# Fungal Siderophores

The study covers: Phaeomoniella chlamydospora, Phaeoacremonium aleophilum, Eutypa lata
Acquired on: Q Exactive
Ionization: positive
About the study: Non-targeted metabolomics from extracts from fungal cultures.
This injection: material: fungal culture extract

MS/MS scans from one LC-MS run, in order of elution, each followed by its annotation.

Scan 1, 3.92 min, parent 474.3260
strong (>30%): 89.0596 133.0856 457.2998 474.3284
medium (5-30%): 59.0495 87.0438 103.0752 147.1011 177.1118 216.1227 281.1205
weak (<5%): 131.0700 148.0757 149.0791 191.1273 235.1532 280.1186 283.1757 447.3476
C21H48NO10+; most likely C21H44O10 as [M+NH4]+. No structure assigned. Likely class: Organooxygen compounds.
Annotated peaks: m/z 474.3284 C21H48NO10+ (precursor); m/z 457.2998 C21H45O10+ (NH3 lost); m/z 216.1227 C10H18NO4+; m/z 191.1273 C9H19O4+; m/z 147.1011 C7H15O3+; m/z 103.0752 C5H11O2+; m/z 89.0596 C4H9O2+; m/z 87.0438 C4H7O2+; m/z 59.0495 C3H7O+
Ranked candidates for C21H44O10 [M+NH4]+: 0.12 CCOCCOCCOCCOCCOCCOCCOCCOCCOCCOC; 0.88 not listed

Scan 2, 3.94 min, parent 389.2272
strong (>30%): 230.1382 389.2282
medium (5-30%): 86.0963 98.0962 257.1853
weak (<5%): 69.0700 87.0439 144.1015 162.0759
C18H33N2O7+; most likely C18H32N2O7 as [M+H]+. No structure assigned. Likely class: Carboxylic acids and derivatives.
Annotated peaks: m/z 389.2282 C18H33N2O7+ (precursor); m/z 257.1853 C13H25N2O3+; m/z 230.1382 C11H20NO4+; m/z 98.0962 C6H12N+; m/z 86.0963 C5H12N+

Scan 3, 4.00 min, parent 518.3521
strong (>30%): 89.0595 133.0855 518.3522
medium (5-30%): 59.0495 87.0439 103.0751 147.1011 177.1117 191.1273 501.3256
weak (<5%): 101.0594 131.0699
C23H52NO11+; most likely C23H48O11 as [M+NH4]+. No structure assigned. Likely class: Organooxygen compounds.
Annotated peaks: m/z 518.3522 C23H52NO11+ (precursor); m/z 501.3256 C23H49O11+ (NH3 lost); m/z 191.1273 C9H19O4+; m/z 147.1011 C7H15O3+; m/z 103.0751 C5H11O2+; m/z 101.0594 C5H9O2+; m/z 89.0595 C4H9O2+; m/z 87.0439 C4H7O2+; m/z 59.0495 C3H7O+

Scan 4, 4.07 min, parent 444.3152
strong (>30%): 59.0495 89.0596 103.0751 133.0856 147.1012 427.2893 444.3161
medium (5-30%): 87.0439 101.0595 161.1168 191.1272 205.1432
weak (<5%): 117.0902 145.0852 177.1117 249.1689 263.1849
C20H46NO9+; most likely C20H42O9 as [M+NH4]+. No structure assigned. Likely class: Organooxygen compounds.
Annotated peaks: m/z 444.3161 C20H46NO9+ (precursor); m/z 427.2893 C20H43O9+ (NH3 lost); m/z 205.1432 C10H21O4+; m/z 191.1272 C9H19O4+; m/z 161.1168 C8H17O3+; m/z 147.1012 C7H15O3+; m/z 103.0751 C5H11O2+; m/z 101.0595 C5H9O2+; m/z 89.0596 C4H9O2+; m/z 87.0439 C4H7O2+; m/z 59.0495 C3H7O+

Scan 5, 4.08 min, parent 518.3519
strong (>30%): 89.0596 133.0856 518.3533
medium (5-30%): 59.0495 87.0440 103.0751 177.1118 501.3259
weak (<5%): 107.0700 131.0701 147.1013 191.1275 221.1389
C23H52NO11+; most likely C23H48O11 as [M+NH4]+. No structure assigned. Likely class: Organooxygen compounds.
Annotated peaks: m/z 518.3533 C23H52NO11+ (precursor); m/z 501.3259 C23H49O11+ (NH3 lost); m/z 147.1013 C7H15O3+; m/z 131.0701 C6H11O3+; m/z 103.0751 C5H11O2+; m/z 89.0596 C4H9O2+; m/z 87.0440 C4H7O2+; m/z 59.0495 C3H7O+

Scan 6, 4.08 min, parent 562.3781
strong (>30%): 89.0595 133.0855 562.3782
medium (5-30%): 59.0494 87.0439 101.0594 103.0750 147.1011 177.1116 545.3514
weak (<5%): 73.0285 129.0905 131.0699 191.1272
C25H56NO12+; most likely C25H52O12 as [M+NH4]+. No structure assigned. Likely class: Organooxygen compounds.
Annotated peaks: m/z 562.3782 C25H56NO12+ (precursor); m/z 545.3514 C25H53O12+ (NH3 lost); m/z 191.1272 C9H19O4+; m/z 147.1011 C7H15O3+; m/z 103.0750 C5H11O2+; m/z 101.0594 C5H9O2+; m/z 89.0595 C4H9O2+; m/z 87.0439 C4H7O2+; m/z 59.0494 C3H7O+
Ranked candidates for C25H52O12 [M+NH4]+: 0.06 CC(C)OCCOCCOCCOCCOCCOCCOCCOCCOCCOCCOCCO; 0.05 CCOCCOCCOCCOCCOCCOCCOCCOCCOCCOCCOCCOC; 0.04 CC(COCCOCCOCCOCCOCCO)OCC(C)OCC(C)OCCOCCOCCO (in silico); 0.85 not listed

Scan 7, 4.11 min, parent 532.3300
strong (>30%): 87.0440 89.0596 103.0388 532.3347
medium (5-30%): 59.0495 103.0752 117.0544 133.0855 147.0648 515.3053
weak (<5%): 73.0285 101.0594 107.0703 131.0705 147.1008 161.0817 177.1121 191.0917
C23H50NO12+; most likely C23H46O12 as [M+NH4]+. No structure assigned. Likely class: Carboxylic acids and derivatives.
Annotated peaks: m/z 532.3347 C23H50NO12+ (precursor); m/z 515.3053 C23H47O12+ (NH3 lost); m/z 147.1008 C7H15O3+; m/z 147.0648 C6H11O4+; m/z 117.0544 C5H9O3+; m/z 103.0752 C5H11O2+; m/z 103.0388 C4H7O3+; m/z 101.0594 C5H9O2+; m/z 89.0596 C4H9O2+; m/z 87.0440 C4H7O2+; m/z 59.0495 C3H7O+

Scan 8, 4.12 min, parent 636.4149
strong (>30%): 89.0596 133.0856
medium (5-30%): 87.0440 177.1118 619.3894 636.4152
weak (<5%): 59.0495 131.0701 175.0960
C28H62NO14+; most likely C28H58O14 as [M+NH4]+. No structure assigned.
Annotated peaks: m/z 636.4152 C28H62NO14+ (precursor); m/z 619.3894 C28H59O14+ (NH3 lost); m/z 131.0701 C6H11O3+; m/z 89.0596 C4H9O2+; m/z 87.0440 C4H7O2+
Ranked candidates for C28H58O14 [M+NH4]+: 0.19 CCOCCOCCOCCOCCOCCOCCOCCOCCOCCOCCOCCOCCOCCO; 0.13 OCCOCCOCCOCCOCCOCCOCCCCOCCOCCOCCOCCOCCOCCO (in silico); 0.68 not listed

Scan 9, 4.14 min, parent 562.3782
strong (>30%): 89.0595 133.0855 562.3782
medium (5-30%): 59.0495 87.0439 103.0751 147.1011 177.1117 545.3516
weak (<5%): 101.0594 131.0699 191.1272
C25H56NO12+; most likely C25H52O12 as [M+NH4]+. No structure assigned. Likely class: Organooxygen compounds.
Annotated peaks: m/z 562.3782 C25H56NO12+ (precursor); m/z 545.3516 C25H53O12+ (NH3 lost); m/z 147.1011 C7H15O3+; m/z 103.0751 C5H11O2+; m/z 101.0594 C5H9O2+; m/z 89.0595 C4H9O2+; m/z 87.0439 C4H7O2+; m/z 59.0495 C3H7O+
Ranked candidates for C25H52O12 [M+NH4]+: 0.06 CC(C)OCCOCCOCCOCCOCCOCCOCCOCCOCCOCCOCCO; 0.05 CCOCCOCCOCCOCCOCCOCCOCCOCCOCCOCCOCCOC; 0.04 CC(COCCOCCOCCOCCOCCO)OCC(C)OCC(C)OCCOCCOCCO (in silico); 0.85 not listed

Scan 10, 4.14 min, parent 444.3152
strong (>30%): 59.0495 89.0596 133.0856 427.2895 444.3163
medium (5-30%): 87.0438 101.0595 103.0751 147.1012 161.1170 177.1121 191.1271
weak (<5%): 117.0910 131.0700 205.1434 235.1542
C20H46NO9+; most likely C20H42O9 as [M+NH4]+. No structure assigned. Likely class: Organooxygen compounds.
Annotated peaks: m/z 444.3163 C20H46NO9+ (precursor); m/z 427.2895 C20H43O9+ (NH3 lost); m/z 191.1271 C9H19O4+; m/z 161.1170 C8H17O3+; m/z 147.1012 C7H15O3+; m/z 103.0751 C5H11O2+; m/z 101.0595 C5H9O2+; m/z 89.0596 C4H9O2+; m/z 87.0438 C4H7O2+; m/z 59.0495 C3H7O+

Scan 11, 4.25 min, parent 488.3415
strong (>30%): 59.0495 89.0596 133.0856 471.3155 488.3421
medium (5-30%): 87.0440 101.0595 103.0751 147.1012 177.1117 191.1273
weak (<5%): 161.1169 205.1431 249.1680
C22H50NO10+; most likely C22H46O10 as [M+NH4]+. No structure assigned. Likely class: Organooxygen compounds.
Annotated peaks: m/z 488.3421 C22H50NO10+ (precursor); m/z 471.3155 C22H47O10+ (NH3 lost); m/z 191.1273 C9H19O4+; m/z 147.1012 C7H15O3+; m/z 103.0751 C5H11O2+; m/z 101.0595 C5H9O2+; m/z 89.0596 C4H9O2+; m/z 87.0440 C4H7O2+; m/z 59.0495 C3H7O+
Ranked candidates for C22H46O10 [M+NH4]+: 0.28 CCCOCCOCCOCCOCCOCCOCCOCCOCCOCCOC; 0.11 COCCOCCOCCOCCOCCOCCOCCOCCOCCOC(C)C; 0.61 not listed

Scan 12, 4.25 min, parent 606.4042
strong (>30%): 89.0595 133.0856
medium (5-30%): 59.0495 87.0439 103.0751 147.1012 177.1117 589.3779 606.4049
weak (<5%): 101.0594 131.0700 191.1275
C27H60NO13+; most likely C27H56O13 as [M+NH4]+. No structure assigned. Likely class: Organooxygen compounds.
Annotated peaks: m/z 606.4049 C27H60NO13+ (precursor); m/z 589.3779 C27H57O13+ (NH3 lost); m/z 147.1012 C7H15O3+; m/z 103.0751 C5H11O2+; m/z 89.0595 C4H9O2+; m/z 87.0439 C4H7O2+; m/z 59.0495 C3H7O+

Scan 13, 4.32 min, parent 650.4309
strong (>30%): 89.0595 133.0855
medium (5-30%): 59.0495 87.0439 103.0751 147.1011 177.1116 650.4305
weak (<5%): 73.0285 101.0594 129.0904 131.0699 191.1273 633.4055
C29H64NO14+; most likely C29H60O14 as [M+NH4]+. No structure assigned. Likely class: Organooxygen compounds.
Annotated peaks: m/z 650.4305 C29H64NO14+ (precursor); m/z 633.4055 C29H61O14+ (NH3 lost); m/z 147.1011 C7H15O3+; m/z 131.0699 C6H11O3+; m/z 103.0751 C5H11O2+; m/z 101.0594 C5H9O2+; m/z 89.0595 C4H9O2+; m/z 87.0439 C4H7O2+; m/z 73.0285 C3H5O2+; m/z 59.0495 C3H7O+

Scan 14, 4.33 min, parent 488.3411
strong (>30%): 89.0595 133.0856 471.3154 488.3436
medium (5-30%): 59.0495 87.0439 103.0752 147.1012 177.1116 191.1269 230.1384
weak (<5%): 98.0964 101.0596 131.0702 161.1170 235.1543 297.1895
C22H50NO10+; most likely C22H46O10 as [M+NH4]+. No structure assigned. Likely class: Organooxygen compounds.
Annotated peaks: m/z 488.3436 C22H50NO10+ (precursor); m/z 471.3154 C22H47O10+ (NH3 lost); m/z 230.1384 C11H20NO4+; m/z 191.1269 C9H19O4+; m/z 147.1012 C7H15O3+; m/z 131.0702 C6H11O3+; m/z 103.0752 C5H11O2+; m/z 101.0596 C5H9O2+; m/z 89.0595 C4H9O2+; m/z 87.0439 C4H7O2+; m/z 59.0495 C3H7O+
Ranked candidates for C22H46O10 [M+NH4]+: 0.28 CCCOCCOCCOCCOCCOCCOCCOCCOCCOCCOC; 0.11 COCCOCCOCCOCCOCCOCCOCCOCCOCCOC(C)C; 0.61 not listed

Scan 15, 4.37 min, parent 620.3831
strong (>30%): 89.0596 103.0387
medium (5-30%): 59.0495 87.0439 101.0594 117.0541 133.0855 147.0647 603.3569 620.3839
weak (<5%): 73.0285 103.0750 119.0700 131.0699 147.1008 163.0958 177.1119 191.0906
C27H58NO14+; most likely C27H54O14 as [M+NH4]+. No structure assigned. Likely class: Carboxylic acids and derivatives.
Annotated peaks: m/z 620.3839 C27H58NO14+ (precursor); m/z 603.3569 C27H55O14+ (NH3 lost); m/z 147.0647 C6H11O4+; m/z 131.0699 C6H11O3+; m/z 117.0541 C5H9O3+; m/z 103.0750 C5H11O2+; m/z 103.0387 C4H7O3+; m/z 101.0594 C5H9O2+; m/z 89.0596 C4H9O2+; m/z 87.0439 C4H7O2+; m/z 59.0495 C3H7O+

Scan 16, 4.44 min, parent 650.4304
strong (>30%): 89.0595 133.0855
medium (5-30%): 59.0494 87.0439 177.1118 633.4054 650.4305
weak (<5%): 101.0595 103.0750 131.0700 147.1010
C29H64NO14+; most likely C29H60O14 as [M+NH4]+. No structure assigned.
Annotated peaks: m/z 650.4305 C29H64NO14+ (precursor); m/z 633.4054 C29H61O14+ (NH3 lost); m/z 89.0595 C4H9O2+; m/z 87.0439 C4H7O2+; m/z 59.0494 C3H7O+

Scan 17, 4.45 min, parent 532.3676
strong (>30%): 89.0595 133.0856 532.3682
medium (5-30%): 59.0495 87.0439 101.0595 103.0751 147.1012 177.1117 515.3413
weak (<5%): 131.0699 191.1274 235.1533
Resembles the [M+NH4]+ spectrum of dodecaethylene glycol (OCCOCCOCCOCCOCCOCCOCCOCCOCCOCCOCCOCCO, m/z 564.3590); the precursor differs by -O2. (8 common, 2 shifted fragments) Ion C24H54NO11+, neutral C24H50O11. Treat the relationship as a lead only.
Annotated peaks: m/z 532.3682 C24H54NO11+ (precursor); m/z 515.3413 C24H51O11+ (NH3 lost); m/z 131.0699 C6H11O3+; m/z 89.0595 C4H9O2+; m/z 87.0439 C4H7O2+

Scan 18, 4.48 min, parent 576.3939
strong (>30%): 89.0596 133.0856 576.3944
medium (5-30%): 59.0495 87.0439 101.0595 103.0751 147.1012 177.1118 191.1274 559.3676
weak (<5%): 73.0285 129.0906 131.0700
C26H58NO12+; most likely C26H54O12 as [M+NH4]+. No structure assigned. Likely class: Organooxygen compounds.
Annotated peaks: m/z 576.3944 C26H58NO12+ (precursor); m/z 559.3676 C26H55O12+ (NH3 lost); m/z 191.1274 C9H19O4+; m/z 147.1012 C7H15O3+; m/z 103.0751 C5H11O2+; m/z 101.0595 C5H9O2+; m/z 89.0596 C4H9O2+; m/z 87.0439 C4H7O2+; m/z 59.0495 C3H7O+
Ranked candidates for C26H54O12 [M+NH4]+: 0.21 COCCOCCOCCOCCOCCOCCOCCOCCOCCOCCOCCOC(C)C; 0.09 CCCOCCOCCOCCOCCOCCOCCOCCOCCOCCOCCOCCOC; 0.04 CCCOCCOCCOCCOCC(COCCOCCOCCOC)OCCOCCOCCOC; 0.66 not listed

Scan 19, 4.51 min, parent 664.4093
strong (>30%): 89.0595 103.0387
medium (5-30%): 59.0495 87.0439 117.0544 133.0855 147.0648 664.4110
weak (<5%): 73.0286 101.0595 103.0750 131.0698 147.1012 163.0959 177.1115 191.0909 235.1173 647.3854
C29H62NO15+; most likely C29H58O15 as [M+NH4]+. No structure assigned. Likely class: Carboxylic acids and derivatives.
Annotated peaks: m/z 664.4110 C29H62NO15+ (precursor); m/z 147.0648 C6H11O4+; m/z 131.0698 C6H11O3+; m/z 117.0544 C5H9O3+; m/z 103.0387 C4H7O3+; m/z 89.0595 C4H9O2+; m/z 87.0439 C4H7O2+; m/z 59.0495 C3H7O+

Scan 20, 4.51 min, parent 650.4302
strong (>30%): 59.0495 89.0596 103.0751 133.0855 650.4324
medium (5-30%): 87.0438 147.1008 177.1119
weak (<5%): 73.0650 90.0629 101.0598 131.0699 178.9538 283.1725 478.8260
C29H64NO14+; most likely C29H60O14 as [M+NH4]+. No structure assigned. Likely class: Organooxygen compounds.
Annotated peaks: m/z 650.4324 C29H64NO14+ (precursor); m/z 147.1008 C7H15O3+; m/z 103.0751 C5H11O2+; m/z 89.0596 C4H9O2+; m/z 87.0438 C4H7O2+; m/z 59.0495 C3H7O+
